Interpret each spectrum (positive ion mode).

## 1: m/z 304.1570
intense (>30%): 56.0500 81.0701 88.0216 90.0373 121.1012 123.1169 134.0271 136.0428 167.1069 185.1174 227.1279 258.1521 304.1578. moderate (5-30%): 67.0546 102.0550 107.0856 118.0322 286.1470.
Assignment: Likely formula C14H25NO4S ([M+H]+, ion C14H26NO4S+). Likely class: Carboxylic acids and derivatives. Confidence 0.72. Retention 255 s.
Assigned peaks: 304.1578 C14H26NO4S+ (precursor); 286.1470 C14H24NO3S+ (H2O lost); 258.1521 C13H24NO2S+ (CH2O2 lost); 227.1279 C12H19O4+ (C2H7NS lost); 185.1174 C10H17O3+ (C4H9NOS lost); 167.1069 C10H15O2+ (C4H11NO2S lost); 136.0428 C4H10NO2S+ (C10H16O2 lost); 134.0271 C4H8NO2S+ (C10H18O2 lost); 123.1169 C9H15+ (C5H11NO4S lost); 121.1012 C9H13+ (C5H13NO4S lost); 118.0322 C4H8NOS+ (C10H18O3 lost); 107.0856 C8H11+ (C6H15NO4S lost); 102.0550 C4H8NO2+; 90.0373 C3H8NS+; 88.0216 C3H6NS+; 81.0701 C6H9+; 67.0546 C5H7+; 56.0500 C3H6N+

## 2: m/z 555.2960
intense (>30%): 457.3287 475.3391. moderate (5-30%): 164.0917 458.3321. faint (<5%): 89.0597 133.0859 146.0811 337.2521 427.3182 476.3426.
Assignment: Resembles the [M+Na]+ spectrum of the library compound (CC(CCC(CCO)OS(=O)(=O)O)C1CCC2C3C(O)CC4CC(O)CCC4(C)C3CC(O)C12C, m/z 541.2806); the precursor differs by +CH2. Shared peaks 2, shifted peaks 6. Ion C27H48NaO8S+, neutral C27H48O8S. Treat the relationship as a lead only. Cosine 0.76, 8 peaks. Retention 259 s.
Assigned peaks: 475.3391 C27H48NaO5+ (SO3 lost); 457.3287 C27H46NaO4+ (H2O4S lost); 427.3182 C26H44NaO3+ (CH4O5S lost)

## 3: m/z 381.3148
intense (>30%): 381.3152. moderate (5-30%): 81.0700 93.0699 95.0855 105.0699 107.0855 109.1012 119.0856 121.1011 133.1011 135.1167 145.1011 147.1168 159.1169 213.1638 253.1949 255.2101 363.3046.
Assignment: Ion formula C27H41O+; adduct and structure open. Likely class: Steroids and steroid derivatives. Confidence 1.00. Retention 259 s.
Assigned peaks: 381.3152 C27H41O+ (precursor); 363.3046 C27H39+ (H2O lost); 255.2101 C19H27+ (C8H14O lost); 253.1949 C19H25+ (C8H16O lost); 213.1638 C16H21+ (C11H20O lost); 159.1169 C12H15+; 147.1168 C11H15+; 145.1011 C11H13+; 135.1167 C10H15+; 121.1011 C9H13+; 119.0856 C9H11+; 109.1012 C8H13+; 107.0855 C8H11+; 105.0699 C8H9+; 95.0855 C7H11+; 93.0699 C7H9+; 81.0700 C6H9+

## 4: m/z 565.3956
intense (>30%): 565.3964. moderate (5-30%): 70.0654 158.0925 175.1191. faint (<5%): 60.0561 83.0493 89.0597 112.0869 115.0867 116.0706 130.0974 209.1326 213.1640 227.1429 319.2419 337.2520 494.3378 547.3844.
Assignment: C30H52N4O6, seen as [M+H]+. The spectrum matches Arg-CA, CC(CCC(=O)NC(CCCN=C(N)N)C(=O)O)C1CCC2C3C(O)CC4CC(O)CCC4(C)C3CC(O)C12C (MSI level 2). Retention 260 s.
Assigned peaks: 565.3964 C30H53N4O6+ (precursor); 547.3844 C30H51N4O5+ (H2O lost); 494.3378 C30H44N3O3+ (H9NO3 lost); 227.1429 C16H19O+; 213.1640 C16H21+; 209.1326 C16H17+; 175.1191 C6H15N4O2+ (*NC(CCCN=C(N)N)C(=O)O); 158.0925 C6H12N3O2+ (*C(CCCN=C(N)N)C(=O)O); 130.0974 C5H12N3O+; 116.0706 C5H10NO2+; 115.0867 C5H11N2O+; 112.0869 C5H10N3+; 70.0654 C4H8N+

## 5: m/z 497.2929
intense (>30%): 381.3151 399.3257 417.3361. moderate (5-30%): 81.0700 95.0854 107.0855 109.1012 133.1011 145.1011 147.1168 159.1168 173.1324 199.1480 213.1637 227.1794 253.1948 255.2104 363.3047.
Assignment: Ion formula C27H45O6S+; adduct and structure open. Likely class: Steroids and steroid derivatives. Confidence 1.00. Retention 268 s.
Assigned peaks: 417.3361 C27H45O3+ (SO3 lost); 399.3257 C27H43O2+ (H2O4S lost); 255.2104 C19H27+; 253.1948 C19H25+; 227.1794 C17H23+; 213.1637 C16H21+; 199.1480 C15H19+; 173.1324 C13H17+; 159.1168 C12H15+; 147.1168 C11H15+; 145.1011 C11H13+; 109.1012 C8H13+; 107.0855 C8H11+; 95.0854 C7H11+; 81.0700 C6H9+

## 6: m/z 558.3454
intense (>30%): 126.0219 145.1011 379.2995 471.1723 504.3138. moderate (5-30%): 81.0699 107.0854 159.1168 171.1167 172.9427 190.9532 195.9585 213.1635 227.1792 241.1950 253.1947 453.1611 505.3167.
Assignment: Likely formula C29H51NO7S ([M+H]+, ion C29H52NO7S+). Likely class: Steroids and steroid derivatives. Confidence 0.95. Retention 271 s.
Assigned peaks: 504.3138 C29H46NO4S+ (3 H2O lost); 379.2995 C27H39O+ (C2H13NO6S lost); 253.1947 C19H25+; 241.1950 C18H25+; 227.1792 C17H23+; 213.1635 C16H21+; 171.1167 C13H15+; 159.1168 C12H15+; 145.1011 C11H13+; 126.0219 C2H8NO3S+; 107.0854 C8H11+; 81.0699 C6H9+

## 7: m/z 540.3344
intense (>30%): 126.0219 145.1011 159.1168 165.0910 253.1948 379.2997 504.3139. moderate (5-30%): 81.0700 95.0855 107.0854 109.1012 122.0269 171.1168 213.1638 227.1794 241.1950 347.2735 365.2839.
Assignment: Ion formula C29H50NO6S+; adduct and structure open. Likely class: Steroids and steroid derivatives. Confidence 0.99. Retention 272 s.
Assigned peaks: 504.3139 C29H46NO4S+ (2 H2O lost); 379.2997 C27H39O+ (C2H11NO5S lost); 365.2839 C26H37O+ (C3H13NO5S lost); 347.2735 C26H35+ (C3H15NO6S lost); 253.1948 C19H25+; 241.1950 C18H25+; 227.1794 C17H23+; 213.1638 C16H21+; 171.1168 C13H15+; 165.0910 C10H13O2+; 159.1168 C12H15+; 145.1011 C11H13+; 126.0219 C2H8NO3S+; 122.0269 C3H8NO2S+; 109.1012 C8H13+; 107.0854 C8H11+; 95.0855 C7H11+; 81.0700 C6H9+
Structure candidates for C29H51NO7S [M+H-H2O]+, most likely first: 26% CC(CCCC(C)C1CCC2C3C(O)CC4CC(O)CCC4(C)C3CC(O)C12C)C(=O)NCCS(=O)(=O)O; 74% something else

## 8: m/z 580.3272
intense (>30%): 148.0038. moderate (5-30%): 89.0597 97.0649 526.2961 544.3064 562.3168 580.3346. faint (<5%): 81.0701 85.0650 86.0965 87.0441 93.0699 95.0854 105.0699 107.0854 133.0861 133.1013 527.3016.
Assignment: Likely formula C29H51NO7S ([M+Na]+, ion C29H51NNaO7S+). Likely class: Steroids and steroid derivatives. Confidence 0.95. Retention 272 s.
Assigned peaks: 580.3346 C29H51NNaO7S+ (precursor); 562.3168 C29H49NNaO6S+ (H2O lost); 97.0649 C6H9O+; 93.0699 C7H9+

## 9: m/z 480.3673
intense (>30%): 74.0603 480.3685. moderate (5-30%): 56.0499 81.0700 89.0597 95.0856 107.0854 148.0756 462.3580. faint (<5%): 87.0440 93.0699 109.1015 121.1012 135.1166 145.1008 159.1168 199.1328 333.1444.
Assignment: Likely formula C28H49NO5 ([M+H]+, ion C28H50NO5+). Likely class: Steroids and steroid derivatives. Confidence 0.80. Retention 273 s.
Assigned peaks: 480.3685 C28H50NO5+ (precursor); 462.3580 C28H48NO4+ (H2O lost); 148.0756 C9H10NO+; 135.1166 C10H15+; 109.1015 C8H13+; 107.0854 C8H11+; 95.0856 C7H11+; 93.0699 C7H9+; 87.0440 C4H7O2+; 81.0700 C6H9+; 74.0603 C3H8NO+; 56.0499 C3H6N+

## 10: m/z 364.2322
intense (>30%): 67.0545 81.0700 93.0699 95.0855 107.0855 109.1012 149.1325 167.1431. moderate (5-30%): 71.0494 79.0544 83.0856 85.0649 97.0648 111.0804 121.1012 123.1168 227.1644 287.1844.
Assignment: Ion formula probably C17H34NO7+. Confidence 0.63. Retention 275 s.
Assigned peaks: 287.1844 C15H27O5+ (C2H7NO2 lost); 227.1644 C13H23O3+ (C4H11NO4 lost); 167.1431 C11H19O+ (C6H15NO6 lost); 149.1325 C11H17+; 123.1168 C9H15+; 121.1012 C9H13+; 111.0804 C7H11O+; 109.1012 C8H13+; 107.0855 C8H11+; 97.0648 C6H9O+; 95.0855 C7H11+; 93.0699 C7H9+; 85.0649 C5H9O+; 83.0856 C6H11+; 81.0700 C6H9+; 79.0544 C6H7+; 71.0494 C4H7O+; 67.0545 C5H7+

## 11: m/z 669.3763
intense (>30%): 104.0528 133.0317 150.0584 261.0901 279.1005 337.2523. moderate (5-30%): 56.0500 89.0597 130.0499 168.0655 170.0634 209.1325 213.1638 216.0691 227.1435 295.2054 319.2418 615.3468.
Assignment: Likely formula C34H56N2O9S ([M+H]+, ion C34H57N2O9S+). Likely class: Steroids and steroid derivatives. Confidence 0.99. Retention 278 s.
Assigned peaks: 615.3468 C34H51N2O6S+ (3 H2O lost); 227.1435 C16H19O+; 216.0691 C9H14NO3S+; 213.1638 C16H21+; 170.0634 C8H12NOS+; 168.0655 C8H10NO3+; 150.0584 C5H12NO2S+; 133.0317 C5H9O2S+; 130.0499 C5H8NO3+; 104.0528 C4H10NS+; 56.0500 C3H6N+
Structure candidates for C34H56N2O9S [M+H]+, most likely first: 20% CSCCC(NC(=O)CCC(NC(=O)CCC(C)C1CCC2C3C(O)CC4CC(O)CCC4(C)C3CC(O)C12C)C(=O)O)C(=O)O (in silico); 80% something else

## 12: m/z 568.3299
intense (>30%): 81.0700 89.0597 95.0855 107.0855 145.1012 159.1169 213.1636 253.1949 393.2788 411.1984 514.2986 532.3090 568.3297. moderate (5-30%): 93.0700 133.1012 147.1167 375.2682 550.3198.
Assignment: Ion formula C30H50NO7S+; adduct and structure open. Confidence 0.93. Retention 279 s.
Assigned peaks: 568.3297 C30H50NO7S+ (precursor); 550.3198 C30H48NO6S+ (H2O lost); 532.3090 C30H46NO5S+ (2 H2O lost); 514.2986 C30H44NO4S+ (3 H2O lost); 393.2788 C27H37O2+ (C3H13NO5S lost); 375.2682 C27H35O+ (C3H15NO6S lost); 253.1949 C19H25+; 213.1636 C16H21+; 159.1169 C12H15+; 147.1167 C11H15+; 145.1012 C11H13+; 107.0855 C8H11+; 95.0855 C7H11+; 93.0700 C7H9+; 81.0700 C6H9+

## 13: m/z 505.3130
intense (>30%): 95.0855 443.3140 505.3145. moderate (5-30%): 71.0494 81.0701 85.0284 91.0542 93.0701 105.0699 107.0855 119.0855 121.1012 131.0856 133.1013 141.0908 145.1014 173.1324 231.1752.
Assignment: Likely formula C27H46O7 ([M+Na]+, ion C27H46NaO7+). Confidence 0.95. Retention 289 s.
Assigned peaks: 505.3145 C27H46NaO7+ (precursor); 443.3140 C26H44NaO4+ (CH2O3 lost); 231.1752 C16H23O+; 173.1324 C13H17+; 145.1014 C11H13+; 141.0908 C8H13O2+; 131.0856 C10H11+; 121.1012 C9H13+; 119.0855 C9H11+; 107.0855 C8H11+; 105.0699 C8H9+; 95.0855 C7H11+; 93.0701 C7H9+; 91.0542 C7H7+; 85.0284 C4H5O2+; 81.0701 C6H9+; 71.0494 C4H7O+

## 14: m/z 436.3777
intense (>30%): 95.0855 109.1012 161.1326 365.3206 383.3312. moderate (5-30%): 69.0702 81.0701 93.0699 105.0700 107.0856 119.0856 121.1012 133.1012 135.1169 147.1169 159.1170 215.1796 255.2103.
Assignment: Ion formula C27H50NO3+; adduct and structure open. Likely class: Steroids and steroid derivatives. Confidence 1.00. Retention 289 s.
Assigned peaks: 383.3312 C27H43O+ (2 H2O + NH3 lost); 365.3206 C27H41+ (H9NO3 lost); 215.1796 C16H23+; 161.1326 C12H17+; 159.1170 C12H15+; 147.1169 C11H15+; 135.1169 C10H15+; 121.1012 C9H13+; 119.0856 C9H11+; 109.1012 C8H13+; 107.0856 C8H11+; 105.0700 C8H9+; 95.0855 C7H11+; 93.0699 C7H9+; 81.0701 C6H9+; 69.0702 C5H9+
Structure candidates for C27H46O3 [M+NH4]+, most likely first: 16% CC(C)=CCCC(C)C1CCC2C3C(O)CC4CC(O)CCC4(C)C3CC(O)C12C; 84% something else

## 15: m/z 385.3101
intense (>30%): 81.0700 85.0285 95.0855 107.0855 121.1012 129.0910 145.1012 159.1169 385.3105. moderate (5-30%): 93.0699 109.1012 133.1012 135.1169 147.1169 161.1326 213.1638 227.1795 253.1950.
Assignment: Ion formula C26H41O2+; adduct and structure open. Likely class: Steroids and steroid derivatives. Confidence 1.00. Retention 290 s.
Assigned peaks: 385.3105 C26H41O2+ (precursor); 253.1950 C19H25+ (C7H16O2 lost); 227.1795 C17H23+ (C9H18O2 lost); 213.1638 C16H21+ (C10H20O2 lost); 161.1326 C12H17+; 159.1169 C12H15+; 147.1169 C11H15+; 145.1012 C11H13+; 135.1169 C10H15+; 129.0910 C7H13O2+; 121.1012 C9H13+; 109.1012 C8H13+; 107.0855 C8H11+; 95.0855 C7H11+; 93.0699 C7H9+; 85.0285 C4H5O2+; 81.0700 C6H9+

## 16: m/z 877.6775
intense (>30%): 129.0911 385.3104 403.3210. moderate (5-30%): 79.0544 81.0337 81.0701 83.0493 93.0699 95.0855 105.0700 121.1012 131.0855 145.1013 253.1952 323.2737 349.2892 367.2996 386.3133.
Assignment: Ion formula C52H93O10+; adduct and structure open. Likely class: Steroids and steroid derivatives. Confidence 0.99. Retention 291 s.
Assigned peaks: 403.3210 C26H43O3+; 385.3104 C26H41O2+; 367.2996 C26H39O+; 349.2892 C26H37+; 323.2737 C24H35+; 253.1952 C19H25+; 145.1013 C11H13+; 131.0855 C10H11+; 129.0911 C7H13O2+; 121.1012 C9H13+; 105.0700 C8H9+; 95.0855 C7H11+; 93.0699 C7H9+; 83.0493 C5H7O+; 81.0701 C6H9+; 81.0337 C5H5O+; 79.0544 C6H7+

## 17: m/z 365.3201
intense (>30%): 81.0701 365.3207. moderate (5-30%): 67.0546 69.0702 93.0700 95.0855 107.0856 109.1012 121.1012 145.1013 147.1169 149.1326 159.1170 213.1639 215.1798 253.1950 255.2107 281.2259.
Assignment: Ion formula C27H41+; adduct and structure open. Likely class: Steroids and steroid derivatives. Confidence 0.99. Retention 292 s.
Assigned peaks: 365.3207 C27H41+ (precursor); 281.2259 C21H29+ (C6H12 lost); 255.2107 C19H27+ (C8H14 lost); 253.1950 C19H25+ (C8H16 lost); 215.1798 C16H23+ (C11H18 lost); 213.1639 C16H21+ (C11H20 lost); 159.1170 C12H15+; 149.1326 C11H17+; 147.1169 C11H15+; 145.1013 C11H13+; 121.1012 C9H13+; 109.1012 C8H13+; 107.0856 C8H11+; 95.0855 C7H11+; 93.0700 C7H9+; 81.0701 C6H9+; 69.0702 C5H9+; 67.0546 C5H7+

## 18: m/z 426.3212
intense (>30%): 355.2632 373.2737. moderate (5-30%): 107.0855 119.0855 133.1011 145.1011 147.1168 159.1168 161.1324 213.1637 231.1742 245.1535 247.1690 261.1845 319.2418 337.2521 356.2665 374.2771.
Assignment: Ion formula C24H44NO5+; adduct and structure open. Likely class: Steroids and steroid derivatives. Confidence 1.00. Retention 293 s.
Assigned peaks: 373.2737 C24H37O3+ (2 H2O + NH3 lost); 355.2632 C24H35O2+ (H9NO3 lost); 337.2521 C24H33O+ (H11NO4 lost); 231.1742 C16H23O+ (C8H21NO4 lost); 213.1637 C16H21+; 161.1324 C12H17+; 159.1168 C12H15+; 147.1168 C11H15+; 145.1011 C11H13+; 119.0855 C9H11+; 107.0855 C8H11+

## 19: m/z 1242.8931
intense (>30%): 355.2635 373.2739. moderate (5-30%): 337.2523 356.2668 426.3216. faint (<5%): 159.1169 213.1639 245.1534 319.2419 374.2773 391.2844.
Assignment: Unknown. Retention 296 s.

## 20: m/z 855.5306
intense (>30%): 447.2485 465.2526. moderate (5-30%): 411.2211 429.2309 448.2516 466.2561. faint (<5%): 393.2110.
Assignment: No annotation. Retention 297 s.

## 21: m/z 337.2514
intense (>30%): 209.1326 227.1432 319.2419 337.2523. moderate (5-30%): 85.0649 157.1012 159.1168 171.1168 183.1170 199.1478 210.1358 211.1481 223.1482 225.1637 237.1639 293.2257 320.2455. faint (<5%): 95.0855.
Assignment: Ion formula probably C24H33O+. Confidence 0.84. Retention 297 s.
Assigned peaks: 337.2523 C24H33O+ (precursor); 319.2419 C24H31+ (H2O lost); 293.2257 C22H29+ (C2H4O lost); 237.1639 C18H21+ (C6H12O lost); 227.1432 C16H19O+ (C8H14 lost); 225.1637 C17H21+ (C7H12O lost); 223.1482 C17H19+ (C7H14O lost); 211.1481 C16H19+ (C8H14O lost); 209.1326 C16H17+ (C8H16O lost); 199.1478 C15H19+ (C9H14O lost); 183.1170 C14H15+ (C10H18O lost); 171.1168 C13H15+ (C11H18O lost); 159.1168 C12H15+ (C12H18O lost); 157.1012 C12H13+ (C12H20O lost); 95.0855 C7H11+; 85.0649 C5H9O+

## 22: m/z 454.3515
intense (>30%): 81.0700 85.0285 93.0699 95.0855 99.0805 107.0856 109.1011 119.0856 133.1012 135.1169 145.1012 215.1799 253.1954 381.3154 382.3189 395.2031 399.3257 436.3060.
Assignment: Lipid: CAR 19:2;O (C26H47NO5, [M+H]+). Retention 298 s.
Assigned peaks: 215.1799 C16H23+; 145.1012 C11H13+; 135.1169 C10H15+; 119.0856 C9H11+; 109.1011 C8H13+; 107.0856 C8H11+; 99.0805 C6H11O+; 95.0855 C7H11+; 93.0699 C7H9+; 85.0285 C4H5O2+; 81.0700 C6H9+

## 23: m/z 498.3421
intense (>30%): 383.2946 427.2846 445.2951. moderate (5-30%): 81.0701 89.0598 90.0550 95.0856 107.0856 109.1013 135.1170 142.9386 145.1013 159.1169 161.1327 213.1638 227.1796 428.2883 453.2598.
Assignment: Likely formula C27H44O7 ([M+NH4]+, ion C27H48NO7+). Likely class: Steroids and steroid derivatives. Confidence 0.96. Retention 302 s.
Assigned peaks: 445.2951 C27H41O5+ (2 H2O + NH3 lost); 427.2846 C27H39O4+ (H9NO3 lost); 383.2946 C26H39O2+ (CH9NO5 lost); 227.1796 C17H23+; 213.1638 C16H21+; 161.1327 C12H17+; 159.1169 C12H15+; 145.1013 C11H13+; 135.1170 C10H15+; 109.1013 C8H13+; 107.0856 C8H11+; 95.0856 C7H11+; 81.0701 C6H9+
Structure candidates for C27H44O7 [M+NH4]+, most likely first: 13% CC(CCCC(C(=O)O)C(=O)O)C1CCC2C3C(O)CC4CC(O)CCC4(C)C3CC(O)C12C (in silico); 87% something else

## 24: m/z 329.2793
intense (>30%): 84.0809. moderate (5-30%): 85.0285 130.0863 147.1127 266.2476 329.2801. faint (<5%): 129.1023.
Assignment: Likely formula C18H36N2O3 ([M+H]+, ion C18H37N2O3+). Likely class: Carboxylic acids and derivatives. Confidence 0.94. Retention 307 s.
Assigned peaks: 329.2801 C18H37N2O3+ (precursor); 266.2476 C17H32NO+ (CH5NO2 lost); 147.1127 C6H15N2O2+ (C12H22O lost); 130.0863 C6H12NO2+ (C12H25NO lost); 129.1023 C6H13N2O+; 85.0285 C4H5O2+; 84.0809 C5H10N+
Structure candidates for C18H36N2O3 [M+H]+, most likely first: 19% Lauroyl Lysine, CCCCCCCCCCCC(=O)NCCCCC(N)C(=O)O; 8% Lys-C12:0, CCCCCCCCCCCC(=O)NC(CCCCN)C(=O)O; 73% something else

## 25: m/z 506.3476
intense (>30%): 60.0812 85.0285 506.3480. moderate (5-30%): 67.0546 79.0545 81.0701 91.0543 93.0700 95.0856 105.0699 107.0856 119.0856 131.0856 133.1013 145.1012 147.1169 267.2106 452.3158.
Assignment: Ion formula C29H48NO6+; adduct and structure open. Likely class: Fatty Acyls. Confidence 0.97. Retention 308 s.
Assigned peaks: 506.3480 C29H48NO6+ (precursor); 452.3158 C29H42NO3+ (3 H2O lost); 267.2106 C20H27+; 147.1169 C11H15+; 145.1012 C11H13+; 131.0856 C10H11+; 119.0856 C9H11+; 107.0856 C8H11+; 105.0699 C8H9+; 95.0856 C7H11+; 93.0700 C7H9+; 91.0543 C7H7+; 85.0285 C4H5O2+; 81.0701 C6H9+; 79.0545 C6H7+; 67.0546 C5H7+; 60.0812 C3H10N+

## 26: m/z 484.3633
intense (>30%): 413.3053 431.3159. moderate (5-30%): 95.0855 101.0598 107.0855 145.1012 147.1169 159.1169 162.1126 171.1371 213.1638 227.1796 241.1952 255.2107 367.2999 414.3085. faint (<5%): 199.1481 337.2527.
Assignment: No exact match. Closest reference: trihydroxycholestanoic acid, CC(CCCC(C)C1CCC2C3C(O)CC4CC(O)CCC4(C)C3CC(O)C12C)C(=O)O ([M+NH4]+ 468.3684), shifted by +15.9949 (+O). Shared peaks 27, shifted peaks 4. Likely C27H46O6, observed as [M+NH4]+. Probably an extra oxygen (hydroxylated or oxidized form); the site is not known. Treat the relationship as a lead only. Retention 311 s.
Assigned peaks: 431.3159 C27H43O4+ (2 H2O + NH3 lost); 413.3053 C27H41O3+ (H9NO3 lost); 255.2107 C19H27+; 241.1952 C18H25+; 227.1796 C17H23+; 213.1638 C16H21+; 199.1481 C15H19+; 159.1169 C12H15+; 147.1169 C11H15+; 145.1012 C11H13+; 107.0855 C8H11+; 95.0855 C7H11+

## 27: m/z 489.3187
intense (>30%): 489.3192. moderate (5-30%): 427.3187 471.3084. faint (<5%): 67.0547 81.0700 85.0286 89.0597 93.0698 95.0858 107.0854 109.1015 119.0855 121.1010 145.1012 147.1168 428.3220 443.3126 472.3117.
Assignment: Likely formula C27H46O6 ([M+Na]+, ion C27H46NaO6+). Confidence 0.99. Retention 311 s.
Assigned peaks: 489.3192 C27H46NaO6+ (precursor); 471.3084 C27H44NaO5+ (H2O lost); 443.3126 C26H44NaO4+ (CH2O2 lost); 427.3187 C26H44NaO3+ (CH2O3 lost); 147.1168 C11H15+; 145.1012 C11H13+; 121.1010 C9H13+; 119.0855 C9H11+; 109.1015 C8H13+; 107.0854 C8H11+; 95.0858 C7H11+; 93.0698 C7H9+; 85.0286 C4H5O2+; 81.0700 C6H9+; 67.0547 C5H7+

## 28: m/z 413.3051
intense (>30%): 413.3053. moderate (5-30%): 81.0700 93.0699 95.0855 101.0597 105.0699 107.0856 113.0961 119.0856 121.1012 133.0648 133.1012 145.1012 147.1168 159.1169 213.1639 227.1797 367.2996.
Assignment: Ion formula C27H41O3+; adduct and structure open. Likely class: Steroids and steroid derivatives. Confidence 1.00. Retention 313 s.
Assigned peaks: 413.3053 C27H41O3+ (precursor); 367.2996 C26H39O+ (CH2O2 lost); 227.1797 C17H23+ (C10H18O3 lost); 213.1639 C16H21+; 159.1169 C12H15+; 147.1168 C11H15+; 145.1012 C11H13+; 133.0648 C9H9O+; 121.1012 C9H13+; 119.0856 C9H11+; 113.0961 C7H13O+; 107.0856 C8H11+; 105.0699 C8H9+; 101.0597 C5H9O2+; 95.0855 C7H11+; 93.0699 C7H9+; 81.0700 C6H9+

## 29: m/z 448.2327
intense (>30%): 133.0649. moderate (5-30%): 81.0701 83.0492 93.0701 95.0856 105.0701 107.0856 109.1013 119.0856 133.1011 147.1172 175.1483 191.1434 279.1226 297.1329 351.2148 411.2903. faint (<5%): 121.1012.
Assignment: Likely formula C24H30O7 ([M+NH4]+, ion C24H34NO7+). Confidence 0.93. Retention 314 s.
Assigned peaks: 297.1329 C15H21O6+ (C9H13NO lost); 279.1226 C15H19O5+ (C9H15NO2 lost); 191.1434 C13H19O+; 175.1483 C13H19+; 147.1172 C11H15+; 133.0649 C9H9O+; 121.1012 C9H13+; 119.0856 C9H11+; 109.1013 C8H13+; 107.0856 C8H11+; 105.0701 C8H9+; 95.0856 C7H11+; 93.0701 C7H9+; 83.0492 C5H7O+; 81.0701 C6H9+

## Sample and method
Sample origin: Homo sapiens
Mass spectrometer: Q Exactive
Study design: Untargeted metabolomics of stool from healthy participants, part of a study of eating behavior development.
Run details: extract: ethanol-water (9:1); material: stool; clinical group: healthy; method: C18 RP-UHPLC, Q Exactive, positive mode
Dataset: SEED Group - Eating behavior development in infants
Tags: Metabolomics
